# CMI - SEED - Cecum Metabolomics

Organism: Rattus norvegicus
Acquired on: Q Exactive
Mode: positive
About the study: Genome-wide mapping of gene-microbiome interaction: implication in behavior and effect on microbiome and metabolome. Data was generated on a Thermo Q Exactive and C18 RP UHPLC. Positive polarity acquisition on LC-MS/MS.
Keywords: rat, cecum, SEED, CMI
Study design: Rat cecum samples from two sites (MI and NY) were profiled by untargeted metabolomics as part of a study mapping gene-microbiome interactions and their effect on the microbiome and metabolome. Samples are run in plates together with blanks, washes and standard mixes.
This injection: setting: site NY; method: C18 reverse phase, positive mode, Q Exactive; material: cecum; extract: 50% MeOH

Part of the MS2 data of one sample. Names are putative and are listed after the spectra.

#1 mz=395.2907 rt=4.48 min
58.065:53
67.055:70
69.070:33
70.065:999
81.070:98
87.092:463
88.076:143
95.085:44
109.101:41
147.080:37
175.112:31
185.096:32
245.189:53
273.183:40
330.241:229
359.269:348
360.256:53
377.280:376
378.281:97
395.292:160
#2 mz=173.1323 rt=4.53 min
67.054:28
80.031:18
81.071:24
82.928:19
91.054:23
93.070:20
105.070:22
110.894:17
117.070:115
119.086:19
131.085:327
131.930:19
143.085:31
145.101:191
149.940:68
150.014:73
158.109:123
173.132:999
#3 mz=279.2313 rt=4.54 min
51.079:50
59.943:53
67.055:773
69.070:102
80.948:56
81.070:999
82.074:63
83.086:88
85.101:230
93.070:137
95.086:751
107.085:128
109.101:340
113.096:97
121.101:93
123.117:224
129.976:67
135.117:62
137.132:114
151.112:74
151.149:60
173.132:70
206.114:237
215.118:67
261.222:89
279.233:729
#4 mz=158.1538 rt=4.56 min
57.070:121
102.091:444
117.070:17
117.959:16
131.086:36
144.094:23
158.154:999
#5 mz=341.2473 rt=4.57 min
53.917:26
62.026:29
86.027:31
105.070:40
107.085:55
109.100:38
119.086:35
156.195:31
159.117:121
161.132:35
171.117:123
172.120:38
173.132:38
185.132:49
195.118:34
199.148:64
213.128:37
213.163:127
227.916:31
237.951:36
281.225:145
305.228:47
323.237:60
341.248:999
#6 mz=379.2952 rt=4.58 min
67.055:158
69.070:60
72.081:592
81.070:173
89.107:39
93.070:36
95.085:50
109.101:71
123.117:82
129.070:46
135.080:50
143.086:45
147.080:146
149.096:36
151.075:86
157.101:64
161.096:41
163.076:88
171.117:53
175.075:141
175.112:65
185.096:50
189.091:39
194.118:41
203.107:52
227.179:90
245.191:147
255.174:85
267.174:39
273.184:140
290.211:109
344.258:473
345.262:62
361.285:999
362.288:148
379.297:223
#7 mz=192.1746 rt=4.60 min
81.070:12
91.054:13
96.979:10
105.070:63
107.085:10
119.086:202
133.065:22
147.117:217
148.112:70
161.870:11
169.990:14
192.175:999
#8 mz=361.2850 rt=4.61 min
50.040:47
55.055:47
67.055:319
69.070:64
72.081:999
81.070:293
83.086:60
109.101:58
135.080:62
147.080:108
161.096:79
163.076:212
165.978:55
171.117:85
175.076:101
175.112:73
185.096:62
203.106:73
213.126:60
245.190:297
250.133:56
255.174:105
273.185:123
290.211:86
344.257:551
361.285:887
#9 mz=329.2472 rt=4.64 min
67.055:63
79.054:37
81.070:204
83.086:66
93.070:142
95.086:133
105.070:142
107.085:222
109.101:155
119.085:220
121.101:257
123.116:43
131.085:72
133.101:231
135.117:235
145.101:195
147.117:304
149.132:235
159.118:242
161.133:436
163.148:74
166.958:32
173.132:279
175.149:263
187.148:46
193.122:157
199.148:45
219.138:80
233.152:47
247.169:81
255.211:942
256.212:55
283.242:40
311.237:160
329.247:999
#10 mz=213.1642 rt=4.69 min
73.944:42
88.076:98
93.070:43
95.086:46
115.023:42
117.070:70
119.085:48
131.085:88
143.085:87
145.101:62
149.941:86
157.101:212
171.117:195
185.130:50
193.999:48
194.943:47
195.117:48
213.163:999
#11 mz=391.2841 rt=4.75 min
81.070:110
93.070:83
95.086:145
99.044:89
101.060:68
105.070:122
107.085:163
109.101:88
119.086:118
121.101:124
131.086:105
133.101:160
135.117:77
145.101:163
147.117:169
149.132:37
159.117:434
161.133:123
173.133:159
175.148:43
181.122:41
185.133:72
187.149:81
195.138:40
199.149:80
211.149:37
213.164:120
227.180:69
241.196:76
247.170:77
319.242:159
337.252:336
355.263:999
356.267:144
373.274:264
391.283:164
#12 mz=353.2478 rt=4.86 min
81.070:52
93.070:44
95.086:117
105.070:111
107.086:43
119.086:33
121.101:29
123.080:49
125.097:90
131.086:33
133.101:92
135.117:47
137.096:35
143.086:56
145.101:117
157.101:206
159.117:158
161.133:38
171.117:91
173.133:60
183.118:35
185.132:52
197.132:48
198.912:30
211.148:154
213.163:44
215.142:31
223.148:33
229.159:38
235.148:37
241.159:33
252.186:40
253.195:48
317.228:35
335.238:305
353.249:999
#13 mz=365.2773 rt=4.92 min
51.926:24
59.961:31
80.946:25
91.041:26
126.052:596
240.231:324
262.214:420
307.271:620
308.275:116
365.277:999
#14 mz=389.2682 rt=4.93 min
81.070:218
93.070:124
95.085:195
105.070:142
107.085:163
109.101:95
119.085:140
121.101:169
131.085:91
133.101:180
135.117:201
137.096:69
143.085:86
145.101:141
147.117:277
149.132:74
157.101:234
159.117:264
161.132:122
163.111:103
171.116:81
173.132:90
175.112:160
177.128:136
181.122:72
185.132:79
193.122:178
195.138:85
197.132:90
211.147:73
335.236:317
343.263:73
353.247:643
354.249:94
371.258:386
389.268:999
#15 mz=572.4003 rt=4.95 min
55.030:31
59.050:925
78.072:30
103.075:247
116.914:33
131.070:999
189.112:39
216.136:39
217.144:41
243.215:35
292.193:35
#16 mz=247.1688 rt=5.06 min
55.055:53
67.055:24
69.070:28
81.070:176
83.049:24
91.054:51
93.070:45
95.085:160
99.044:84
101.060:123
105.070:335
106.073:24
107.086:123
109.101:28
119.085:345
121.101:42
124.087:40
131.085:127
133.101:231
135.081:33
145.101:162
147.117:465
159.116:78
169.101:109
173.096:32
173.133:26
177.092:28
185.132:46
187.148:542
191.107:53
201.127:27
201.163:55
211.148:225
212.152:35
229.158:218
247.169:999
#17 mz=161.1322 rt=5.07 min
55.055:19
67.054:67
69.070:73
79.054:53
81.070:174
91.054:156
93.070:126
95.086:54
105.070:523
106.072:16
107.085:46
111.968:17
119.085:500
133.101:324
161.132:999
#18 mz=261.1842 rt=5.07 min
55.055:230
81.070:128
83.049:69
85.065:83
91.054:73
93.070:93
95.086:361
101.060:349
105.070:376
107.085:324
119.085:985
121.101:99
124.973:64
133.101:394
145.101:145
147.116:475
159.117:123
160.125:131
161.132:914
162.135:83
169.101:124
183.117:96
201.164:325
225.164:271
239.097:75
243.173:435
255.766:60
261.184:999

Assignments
1 (395.2907): C22H39N2O4+; most likely C22H38N2O4 as [M+H]+. No structure assigned.
Peak formulas, by exact mass: 395.292: C22H39N2O4+ precursor; 377.280: C22H37N2O3+ loss of H2O; 359.269: C22H35N2O2+ loss of 2 H2O; 245.189: C17H25O+; 109.101: C8H13+; 95.085: C7H11+; 88.076: C4H10NO+; 87.092: C4H11N2+; 81.070: C6H9+; 70.065: C4H8N+; 67.055: C5H7+; 58.065: C3H8N+
2 (173.1323): Composition C13H17+; not identified further.
Peak formulas, by exact mass: 173.132: C13H17+ precursor; 158.109: C12H14+•; 145.101: C11H13+ loss of C2H4; 143.085: C11H11+ loss of C2H6; 131.085: C10H11+ loss of C3H6; 119.086: C9H11+ loss of C4H6; 117.070: C9H9+ loss of C4H8; 105.070: C8H9+ loss of C5H8; 93.070: C7H9+ loss of C6H8; 91.054: C7H7+ loss of C6H10; 81.071: C6H9+ loss of C7H8; 67.054: C5H7+
Possible structures (probability): 4,6,7-trimethyl-1,2,3,4-tetrahydronaphthalen-1-ol, Cc1cc2c(cc1C)C(O)CCC2C as [M+H-H2O]+, p=0.10; 2,2,4,7-tetramethyl-1,3-dihydroinden-1-ol, Cc1ccc(C)c2c1CC(C)(C)C2O as [M+H-H2O]+, p=0.04; 1,1,6-Trimethyl-1,2-dihydronaphthalene, Cc1ccc2c(c1)C=CCC2(C)C as [M+H]+, p=0.03; other, p=0.83
3 (279.2313): Composition C18H31O2+; not identified further. Class: Fatty Acyls.
Peak formulas, by exact mass: 279.233: C18H31O2+ precursor; 151.149: C11H19+; 151.112: C10H15O+; 137.132: C10H17+; 135.117: C10H15+; 123.117: C9H15+; 121.101: C9H13+; 113.096: C7H13O+; 109.101: C8H13+; 107.085: C8H11+; 95.086: C7H11+; 93.070: C7H9+; 85.101: C6H13+; 83.086: C6H11+; 81.070: C6H9+; 69.070: C5H9+; 67.055: C5H7+
4 (158.1538): C9H20NO+; most likely C9H19NO as [M+H]+. No structure assigned.
Peak formulas, by exact mass: 158.154: C9H20NO+ precursor; 102.091: C5H12NO+ loss of C4H8; 57.070: C4H9+
5 (341.2473): Composition C23H33O2+; not identified further.
Peak formulas, by exact mass: 341.248: C23H33O2+ precursor; 323.237: C23H31O+ loss of H2O; 281.225: C21H29+ loss of C2H4O2; 213.163: C16H21+; 213.128: C15H17O+; 199.148: C15H19+; 195.118: C15H15+; 185.132: C14H17+; 173.132: C13H17+; 171.117: C13H15+; 161.132: C12H17+; 159.117: C12H15+; 119.086: C9H11+; 109.100: C8H13+; 107.085: C8H11+; 105.070: C8H9+
6 (379.2952): C22H39N2O3+; most likely C22H38N2O3 as [M+H]+. No structure assigned.
Peak formulas, by exact mass: 379.297: C22H39N2O3+ precursor; 361.285: C22H37N2O2+ loss of H2O; 344.258: C22H34NO2+ loss of H2O + NH3; 290.211: C18H28NO2+ loss of C4H11NO; 245.191: C17H25O+; 203.107: C13H15O2+; 194.118: C11H16NO2+; 185.096: C13H13O+; 175.112: C12H15O+; 175.075: C11H11O2+; 171.117: C13H15+; 163.076: C10H11O2+; 161.096: C11H13O+; 157.101: C12H13+; 151.075: C9H11O2+; 147.080: C10H11O+; 143.086: C11H11+; 135.080: C9H11O+; 129.070: C10H9+; 123.117: C9H15+; 109.101: C8H13+; 95.085: C7H11+; 81.070: C6H9+; 72.081: C4H10N+; 69.070: C5H9+; 67.055: C5H7+
7 (192.1746): Composition C13H22N+; not identified further.
Peak formulas, by exact mass: 192.175: C13H22N+ precursor; 148.112: C10H14N+ loss of C3H8; 147.117: C11H15+ loss of C2H7N; 119.086: C9H11+ loss of C4H11N; 107.085: C8H11+ loss of C5H11N; 105.070: C8H9+ loss of C5H13N; 91.054: C7H7+; 81.070: C6H9+
8 (361.2850): Composition C22H37N2O2+; not identified further.
Peak formulas, by exact mass: 361.285: C22H37N2O2+ precursor; 344.257: C22H34NO2+ loss of NH3; 290.211: C18H28NO2+ loss of C4H9N; 273.185: C18H25O2+ loss of C4H12N2; 245.190: C17H25O+; 203.106: C13H15O2+; 185.096: C13H13O+; 175.112: C12H15O+; 175.076: C11H11O2+; 171.117: C13H15+; 163.076: C10H11O2+; 161.096: C11H13O+; 147.080: C10H11O+; 135.080: C9H11O+; 109.101: C8H13+; 83.086: C6H11+; 81.070: C6H9+; 72.081: C4H10N+; 69.070: C5H9+; 67.055: C5H7+; 55.055: C4H7+
9 (329.2472): Composition C22H33O2+; not identified further. Class: Steroids and steroid derivatives.
Peak formulas, by exact mass: 329.247: C22H33O2+ precursor; 311.237: C22H31O+ loss of H2O; 283.242: C21H31+ loss of CH2O2; 255.211: C19H27+ loss of C3H6O2; 247.169: C16H23O2+ loss of C6H10; 219.138: C14H19O2+; 199.148: C15H19+; 193.122: C12H17O2+; 187.148: C14H19+; 175.149: C13H19+; 173.132: C13H17+; 163.148: C12H19+; 161.133: C12H17+; 159.118: C12H15+; 149.132: C11H17+; 147.117: C11H15+; 145.101: C11H13+; 135.117: C10H15+; 133.101: C10H13+; 131.085: C10H11+; 123.116: C9H15+; 121.101: C9H13+; 119.085: C9H11+; 109.101: C8H13+; 107.085: C8H11+; 105.070: C8H9+; 95.086: C7H11+; 93.070: C7H9+; 83.086: C6H11+; 81.070: C6H9+; 67.055: C5H7+
10 (213.1642): Composition C16H21+; not identified further.
Peak formulas, by exact mass: 213.163: C16H21+ precursor; 171.117: C13H15+ loss of C3H6; 157.101: C12H13+ loss of C4H8; 145.101: C11H13+ loss of C5H8; 143.085: C11H11+ loss of C5H10; 131.085: C10H11+ loss of C6H10; 119.085: C9H11+ loss of C7H10; 117.070: C9H9+ loss of C7H12; 95.086: C7H11+; 93.070: C7H9+
Possible structures for C16H22O [M+H-H2O]+ (probability): 1,4a-dimethyl-2,3,4,9,10,10a-hexahydrophenanthren-1-ol, CC1(O)CCCC2(C)c3ccccc3CCC12, p=0.13; 1,1,4a-trimethyl-3,4,9,9a-tetrahydro-2H-fluoren-9-ol, CC1(C)CCCC2(C)c3ccccc3C(O)C12, p=0.07; 2,4a-dimethyl-1,3,4,9,10,10a-hexahydrophenanthren-2-ol, CC1(O)CCC2(C)c3ccccc3CCC2C1, p=0.05; other, p=0.75
11 (391.2841): C24H39O4+; most likely C24H38O4 as [M+H]+. No structure assigned. Class: Steroids and steroid derivatives.
Peak formulas, by exact mass: 391.283: C24H39O4+ precursor; 373.274: C24H37O3+ loss of H2O; 355.263: C24H35O2+ loss of 2 H2O; 337.252: C24H33O+ loss of 3 H2O; 319.242: C24H31+ loss of H8O4; 241.196: C18H25+; 227.180: C17H23+; 213.164: C16H21+; 199.149: C15H19+; 195.138: C12H19O2+; 187.149: C14H19+; 181.122: C11H17O2+; 175.148: C13H19+; 173.133: C13H17+; 161.133: C12H17+; 159.117: C12H15+; 147.117: C11H15+; 145.101: C11H13+; 135.117: C10H15+; 133.101: C10H13+; 131.086: C10H11+; 121.101: C9H13+; 119.086: C9H11+; 109.101: C8H13+; 107.085: C8H11+; 105.070: C8H9+; 101.060: C5H9O2+; 99.044: C5H7O2+; 95.086: C7H11+; 93.070: C7H9+; 81.070: C6H9+
Possible structures for C24H38O4 [M+H]+ (probability): CC(CCC(=O)O)C1CCC2C3CC(=O)C4CC(O)CCC4(C)C3CCC12C, p=0.09; 3beta,7beta-Dihydroxychol-5-en-24-oic Acid, CC(CCC(=O)O)C1CCC2C3C(O)C=C4CC(O)CCC4(C)C3CCC12C, p=0.05; other, p=0.86
12 (353.2478): Composition C24H33O2+; not identified further. Class: Steroids and steroid derivatives.
Peak formulas, by exact mass: 353.249: C24H33O2+ precursor; 335.238: C24H31O+ loss of H2O; 253.195: C19H25+; 252.186: C19H24+•; 241.159: C17H21O+; 235.148: C18H19+; 229.159: C16H21O+; 223.148: C17H19+; 215.142: C15H19O+; 213.163: C16H21+; 211.148: C16H19+; 197.132: C15H17+; 185.132: C14H17+; 173.133: C13H17+; 171.117: C13H15+; 161.133: C12H17+; 159.117: C12H15+; 157.101: C12H13+; 145.101: C11H13+; 143.086: C11H11+; 137.096: C9H13O+; 135.117: C10H15+; 133.101: C10H13+; 131.086: C10H11+; 125.097: C8H13O+; 123.080: C8H11O+; 121.101: C9H13+; 119.086: C9H11+; 107.086: C8H11+; 105.070: C8H9+; 95.086: C7H11+; 93.070: C7H9+; 81.070: C6H9+
13 (365.2773): [M+Na]+ of C19H38N2O3: Lauramidopropyl betaine, CCCCCCCCCCCC(=O)NCCC[N+](C)(C)CC(=O)[O-], or an isomer much like it. Class: Carboxylic acids and derivatives.
Peak formulas, by exact mass: 365.277: C19H38N2NaO3+ precursor; 307.271: C17H36N2NaO+ loss of C2H2O2; 262.214: C15H29NNaO+; 240.231: C15H30NO+; 126.052: C4H9NNaO2+
Possible structures for C19H38N2O3 [M+Na]+ (probability): Lauramidopropyl betaine, CCCCCCCCCCCC(=O)NCCC[N+](C)(C)CC(=O)[O-], p=0.94; other, p=0.06
14 (389.2682): Composition C24H37O4+; not identified further. Class: Steroids and steroid derivatives.
Peak formulas, by exact mass: 389.268: C24H37O4+ precursor; 371.258: C24H35O3+ loss of H2O; 353.247: C24H33O2+ loss of 2 H2O; 343.263: C23H35O2+ loss of CH2O2; 335.236: C24H31O+ loss of 3 H2O; 211.147: C16H19+; 197.132: C15H17+; 195.138: C12H19O2+; 193.122: C12H17O2+; 185.132: C14H17+; 181.122: C11H17O2+; 177.128: C12H17O+; 175.112: C12H15O+; 173.132: C13H17+; 171.116: C13H15+; 163.111: C11H15O+; 161.132: C12H17+; 159.117: C12H15+; 157.101: C12H13+; 149.132: C11H17+; 147.117: C11H15+; 145.101: C11H13+; 143.085: C11H11+; 137.096: C9H13O+; 135.117: C10H15+; 133.101: C10H13+; 131.085: C10H11+; 121.101: C9H13+; 119.085: C9H11+; 109.101: C8H13+; 107.085: C8H11+; 105.070: C8H9+; 95.085: C7H11+; 93.070: C7H9+; 81.070: C6H9+
Possible structures (probability): CC(CCC(=O)O)C1CCC2C3C(=O)C(O)C4CC(O)CCC4(C)C3CCC12C as [M+H-H2O]+, p=0.30; 9(11),(5beta)-Cholenic acid-3alpha-ol-12-one, CC(CCC(=O)O)C1CCC2C3CCC4CC(O)CCC4(C)C3=CC(=O)C12C as [M+H]+, p=0.07; 3beta-Hydroxy-11-oxo-5beta-chol-8-en-24-oic Acid, CC(CCC(=O)O)C1CCC2C3=C(C(=O)CC21C)C1(C)CCC(O)CC1CC3 as [M+H]+, p=0.05; 3,6-Diketocholanic acid, CC(CCC(=O)O)C1CCC2C3CC(=O)C4CC(=O)CCC4(C)C3CCC12C as [M+H]+, p=0.04; other, p=0.54
15 (572.4003): C27H58NO11+; most likely C27H54O11 as [M+NH4]+. No structure assigned.
Peak formulas, by exact mass: 131.070: C6H11O3+; 103.075: C5H11O2+; 59.050: C3H7O+
Possible structures for C27H54O11 [M+NH4]+ (probability): CC(O)COC(C)COC(C)COC(C)COC(C)COC(C)COC(C)COC(C)COC(C)C(=O)O (in silico), p=0.10; CC(O)COC(C)COC(C)COC(C)C(=O)OC(C)COC(C)COC(C)COC(C)COC(C)CO, p=0.08; CC(O)COC(C)COC(C)COC(C)COC(C)COC(C)COC(C)COC(C)COCCC(=O)O, p=0.07; other, p=0.75
16 (247.1688): Composition C16H23O2+; not identified further.
Peak formulas, by exact mass: 247.169: C16H23O2+ precursor; 229.158: C16H21O+ loss of H2O; 211.148: C16H19+ loss of 2 H2O; 201.163: C15H21+ loss of CH2O2; 201.127: C14H17O+ loss of C2H6O; 191.107: C12H15O2+ loss of C4H8; 187.148: C14H19+ loss of C2H4O2; 185.132: C14H17+ loss of C2H6O2; 173.133: C13H17+ loss of C3H6O2; 173.096: C12H13O+ loss of C4H10O; 169.101: C13H13+ loss of C3H10O2; 159.116: C12H15+ loss of C4H8O2; 147.117: C11H15+; 145.101: C11H13+; 135.081: C9H11O+; 133.101: C10H13+; 131.085: C10H11+; 121.101: C9H13+; 119.085: C9H11+; 109.101: C8H13+; 107.086: C8H11+; 105.070: C8H9+; 101.060: C5H9O2+; 99.044: C5H7O2+; 95.085: C7H11+; 93.070: C7H9+; 91.054: C7H7+; 83.049: C5H7O+; 81.070: C6H9+; 69.070: C5H9+; 67.055: C5H7+; 55.055: C4H7+
17 (161.1322): Composition C12H17+; not identified further.
Peak formulas, by exact mass: 161.132: C12H17+ precursor; 133.101: C10H13+ loss of C2H4; 119.085: C9H11+ loss of C3H6; 107.085: C8H11+ loss of C4H6; 105.070: C8H9+ loss of C4H8; 95.086: C7H11+ loss of C5H6; 93.070: C7H9+ loss of C5H8; 91.054: C7H7+ loss of C5H10; 81.070: C6H9+ loss of C6H8; 79.054: C6H7+ loss of C6H10; 69.070: C5H9+ loss of C7H8; 67.054: C5H7+ loss of C7H10
18 (261.1842): Composition C17H25O2+; not identified further.
Peak formulas, by exact mass: 261.184: C17H25O2+ precursor; 225.164: C17H21+ loss of 2 H2O; 201.164: C15H21+ loss of C2H4O2; 183.117: C14H15+ loss of C3H10O2; 161.132: C12H17+; 160.125: C12H16+•; 159.117: C12H15+; 147.116: C11H15+; 145.101: C11H13+; 133.101: C10H13+; 121.101: C9H13+; 119.085: C9H11+; 107.085: C8H11+; 105.070: C8H9+; 101.060: C5H9O2+; 95.086: C7H11+; 93.070: C7H9+; 91.054: C7H7+; 85.065: C5H9O+; 83.049: C5H7O+; 81.070: C6H9+; 55.055: C4H7+
